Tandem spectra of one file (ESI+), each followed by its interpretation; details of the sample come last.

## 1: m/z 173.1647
strong (>30%): 86.0965 [C5H12N+ (C4H9NO lost)]
medium (5-30%): 84.0808 [C5H10N+ (C4H11NO lost)] 98.0964 [C6H12N+ (C3H9NO lost)] 112.1120 [C7H14N+ (C2H7NO lost)] 114.0549 156.1383 [C9H18NO+ (NH3 lost)] 173.1647 [C9H21N2O+ precursor]
weak (<5%): 69.0701 70.0654 72.0810 84.9597 87.0997 116.0705 129.1385 [C7H17N2+ (C2H4O lost)] 144.1025 145.1001 163.1107 164.0229
Annotation?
C9H21N2O+; most likely C9H20N2O as [M+H]+. No structure assigned. Confidence 0.92. Elutes at 18 s.

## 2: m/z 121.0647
strong (>30%): 93.0698 [C7H9+ (CO lost)] 103.0542 [C8H7+ (H2O lost)] 121.0647 [C8H9O+ precursor]
medium (5-30%): 91.0542 [C7H7+ (CH2O lost)] 95.0491 [C6H7O+ (C2H2 lost)]
weak (<5%): 53.0391 55.0183 55.0547 56.0499 72.0810 74.0602 77.0387 [C6H5+ (C2H4O lost)] 92.0575 94.0731 96.0522 102.0549 104.0575 105.0446
Which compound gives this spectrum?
The ion is C8H9O+. Confidence 1.00. Elutes at 19 s.

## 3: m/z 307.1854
strong (>30%): 84.0808 [C5H10N+] 126.0913 [C7H12NO+ (C6H15NO5 lost)] 223.1442 [C12H19N2O2+ (CH8O4 lost)]
medium (5-30%): 86.0964 [C5H12N+] 128.1069 [C7H14NO+ (C6H13NO5 lost)] 145.1335 [C7H17N2O+ (C6H10O5 lost)] 164.1069 [C10H14NO+ (C3H13NO5 lost)] 176.1069 [C11H14NO+ (C2H13NO5 lost)] 224.1474 235.1440 [C13H19N2O2+ (H8O4 lost)] 253.1544 [C13H21N2O3+ (3 H2O lost)] 271.1648 [C13H23N2O4+ (2 H2O lost)] 289.1751 [C13H25N2O5+ (H2O lost)] 307.1855 [C13H27N2O6+ precursor]
weak (<5%): 85.0285 98.0964 157.1336 194.1175
Identity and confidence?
C13H27N2O6+; most likely C13H26N2O6 as [M+H]+. No structure assigned. Confidence 1.00. Elutes at 20 s.
Possible structures for C13H26N2O6 [M+H]+ (probability): CC(=O)NCCCCCNCC(=O)C(O)C(O)C(O)CO (in silico), p=18% | CC(=O)NCCCCCNCC1(O)OC(CO)C(O)C1O (in silico), p=3% | other, p=79%

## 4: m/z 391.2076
strong (>30%): 116.0705 [C5H10NO2+] 230.1385 [C11H20NO4+ (C6H11NO4 lost)] 307.1643 [C16H23N2O4+ (CH8O4 lost)] 355.1862 [C17H27N2O6+ (2 H2O lost)]
medium (5-30%): 84.0808 [C5H10N+] 86.0964 [C5H12N+] 129.1021 [C6H13N2O+] 130.0861 [C6H12NO2+] 149.0232 [C8H5O3+] 164.1069 [C10H14NO+] 170.0811 [C8H12NO3+] 194.1175 [C11H16NO2+ (C6H15NO6 lost)] 203.0813 [C11H11N2O2+ (C6H20O6 lost)] 212.1279 [C11H18NO3+ (C6H13NO5 lost)] 229.1545 [C11H21N2O3+ (C6H10O5 lost)] 245.0918 337.1753 [C17H25N2O5+ (3 H2O lost)] 373.1967 [C17H29N2O7+ (H2O lost)]
Best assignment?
C17H31N2O8+; most likely C17H30N2O8 as [M+H]+. No structure assigned. Likely class: Carboxylic acids and derivatives. Confidence 0.97. Elutes at 29 s.
Possible structures for C17H30N2O8 [M+H]+ (probability): CC(C)CC(NCC(=O)C(O)C(O)C(O)CO)C(=O)N1CCCC1C(=O)O (in silico), p=15% | other, p=85%

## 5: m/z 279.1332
strong (>30%): 116.0705 [C5H10NO2+ (*N1CCCC1C(=O)O)] 136.0757 [C8H10NO+ tyrosine immonium]
medium (5-30%): 70.0654 [C4H8N+ pyrrolinium (proline/pyrrolidine immonium)] 119.0491 [C8H7O+ (C6H12N2O3 lost)] 279.1334 [C14H19N2O4+ precursor]
weak (<5%): 86.0965 91.0542 [C7H7+ benzyl/tropylium] 114.0550 [C5H8NO2+ (*N1CCCC1C(=O)O)] 117.0739 121.0648 [C8H9O+ (C6H10N2O3 lost)] 137.0792 147.0440 [C9H7O2+ (C5H12N2O2 lost)] 163.0277 207.0539 207.1075 233.0695 251.0800 262.1068 [C14H16NO4+ (NH3 lost)]
What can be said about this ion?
[M+H]+, C14H18N2O4, NC(Cc1ccc(O)cc1)C(=O)N1CCCC1C(=O)O, tyrosyl-proline [level 2]. Compound class: Organic acids and derivatives > Carboxylic acids and derivatives. Elutes at 34 s.

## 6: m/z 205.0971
strong (>30%): 146.0599 [C9H8NO+ (C2H5NO lost)] 188.0704 [C11H10NO2+ (NH3 lost)]
medium (5-30%): 118.0650 [C8H8N+ (C3H5NO2 lost)] 132.0807 [C9H10N+ (C2H3NO2 lost)] 144.0807 [C10H10N+ (CH3NO2 lost)] 159.0916 [C10H11N2+ (CH2O2 lost)] 189.0738
weak (<5%): 74.0238 [C2H4NO2+ (C9H9N lost)] 130.0650 [C9H8N+ (C2H5NO2 lost)] 142.0650 [C10H8N+ (CH5NO2 lost)] 147.0634 160.0757 [C10H10NO+ (CH3NO lost)] 170.0599 [C11H8NO+ (H2O + NH3 lost)]
What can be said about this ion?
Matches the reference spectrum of Tryptophan. Formula C11H12N2O2, ion [M+H]+, structure NC(Cc1c[nH]c2ccccc12)C(=O)O. Ambiguous: O=C(O)CNCc1c[nH]c2ccccc12 fits too. Elutes at 38 s.

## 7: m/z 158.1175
strong (>30%): 86.0601 [C4H8NO+ (C4H8O lost)] 87.0679 98.0964 [C6H12N+ (C2H4O2 lost)] 140.1069 [C8H14NO+ (H2O lost)] 158.1176 [C8H16NO2+ precursor]
medium (5-30%): 70.0654 [C4H8N+ (C4H8O2 lost)] 71.0494 [C4H7O+ (C4H9NO lost)] 72.0810 [C4H10N+ (C4H6O2 lost)] 84.0808 [C5H10N+ (C3H6O2 lost)] 86.0965 [C5H12N+ (C3H4O2 lost)] 88.0757 [C4H10NO+ (C4H6O lost)] 96.0807 [C6H10N+ (C2H6O2 lost)] 112.0756 [C6H10NO+ (C2H6O lost)] 122.0964 [C8H12N+ (2 H2O lost)] 125.0025 132.0807 142.1226
weak (<5%): 106.9919
Identity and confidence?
C8H16NO2+; most likely C8H15NO2 as [M+H]+. No structure assigned. Confidence 0.76. Elutes at 39 s.

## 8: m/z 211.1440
strong (>30%): 148.1120 [C10H14N+ (CH5NO2 lost)] 175.1230 [C11H15N2+ (2 H2O lost)]
medium (5-30%): 84.0808 [C5H10N+ (C6H9NO2 lost)] 111.0917 [C6H11N2+ (C5H8O2 lost)] 211.1441 [C11H19N2O2+ precursor]
weak (<5%): 70.0654 82.0652 86.0965 [C5H12N+ (C6H7NO2 lost)] 94.0651 120.0808 141.1019 149.1156 176.1069 176.1261 183.1491 193.1335
Identity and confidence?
The ion is C11H19N2O2+. Confidence 0.99. Elutes at 42 s.

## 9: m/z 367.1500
strong (>30%): 144.0807 [C10H10N+] 146.0601 [C9H8NO+] 156.0808 [C11H10N+] 188.0706 [C11H10NO2+ (C6H13NO5 lost)] 229.0972 [C13H13N2O2+ (C4H10O5 lost)] 332.1120 [C17H18NO6+ (H2O + NH3 lost)] 349.1395
medium (5-30%): 86.0965 110.0713 130.0651 [C9H8N+] 132.0808 [C9H10N+] 202.0863 [C12H12NO2+ (C5H11NO5 lost)] 230.0811 [C13H12NO3+ (C4H11NO4 lost)] 251.1501 252.0725 258.1122 [C15H16NO3+ (C2H7NO4 lost)] 276.1226 [C15H18NO4+ (C2H5NO3 lost)] 331.1276
Which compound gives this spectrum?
C17H22N2O7, [M+H]+: 1-beta-D-Glucopyranosyl-L-tryptophan or an isomer (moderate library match). NC(Cc1cn(C2OC(CO)C(O)C(O)C2O)c2ccccc12)C(=O)O. Elutes at 42 s.

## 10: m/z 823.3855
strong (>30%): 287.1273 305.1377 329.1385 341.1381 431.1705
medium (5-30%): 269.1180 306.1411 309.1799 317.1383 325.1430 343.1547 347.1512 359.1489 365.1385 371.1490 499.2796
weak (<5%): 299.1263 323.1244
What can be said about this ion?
Unassigned. Elutes at 47 s.

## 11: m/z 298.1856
strong (>30%): 70.0654 86.0965 87.0441 [C4H7O2+] 89.0597 [C4H9O2+] 103.0389 [C4H7O3+ (C8H21NO4 lost)] 133.0859 136.0618 207.1228 [C9H19O5+ (C3H9NO2 lost)] 253.1279 [C10H21O7+ (C2H7N lost)]
medium (5-30%): 72.0810 110.0713 114.0549 116.0706 121.0859 [C5H13O3+ (C7H15NO4 lost)] 131.0703 [C6H11O3+ (C6H17NO4 lost)] 227.1047 235.1178 [C10H19O6+ (C2H9NO lost)] 239.1048
What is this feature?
The ion is C12H28NO7+. Confidence 0.95. Elutes at 52 s.

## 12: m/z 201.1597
strong (>30%): 86.0965 [C5H12N+ (C5H9NO2 lost)] 128.1070 [C7H14NO+ (C3H7NO lost)] 145.1336 [C7H17N2O+ (*NCCCCCNC(C)=O)]
medium (5-30%): 70.0654 [C4H8N+ (C6H13NO2 lost)] 72.0446 [C3H6NO+ (C7H15NO lost)] 84.0809 [C5H10N+ (C5H11NO2 lost)] 142.1227 [C8H16NO+ (*CCCCCNC(=O)CC)] 159.1493 [C8H19N2O+ (C2H2O lost)] 184.1334 [C10H18NO2+ (NH3 lost)] 201.1597 [C10H21N2O2+ precursor]
weak (<5%): 69.0702 [C5H9+ (C5H12N2O2 lost)] 72.0811 [C4H10N+ (C6H11NO2 lost)] 104.0655 116.0705 [C5H10NO2+ (C5H11N lost)] 146.1375 175.1189 183.1492 [C10H19N2O+ (H2O lost)] 184.1188
What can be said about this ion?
[M+H]+ of C10H20N2O2; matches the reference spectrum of CCC(=O)NCCCCCNC(C)=O. Elutes at 65 s.

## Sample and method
Organism or sample type: Homo sapiens
Instrument: Q Exactive
Study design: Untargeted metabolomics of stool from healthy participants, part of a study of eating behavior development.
Extract: ethanol-water (9:1)
Clinical group: healthy
Method: C18 RP-UHPLC, Q Exactive, positive mode
Material: stool
Title: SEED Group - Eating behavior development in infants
